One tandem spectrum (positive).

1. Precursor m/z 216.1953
76.0757 14
85.0646 2 C5H9O+
116.1067 44 C6H14NO+
123.1165 2 C9H15+ (C3H11NO2 lost)
216.1954 100 C12H26NO2+ precursor
Annotation: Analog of 1,2,2,6,6-Pentamethylpiperidin-4-ol (CN1C(C)(C)CC(O)CC1(C)C); mass difference +44.0262, +C2H4O. 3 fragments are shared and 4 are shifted. Likely C12H25NO2, observed as [M+H]+. The link is tentative. Retention time: 30 s.

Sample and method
Instrument: Q Exactive
Method: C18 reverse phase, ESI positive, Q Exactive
Run type: blank
Title: phase2 1000 teeth
Tags: Teeth, Stains
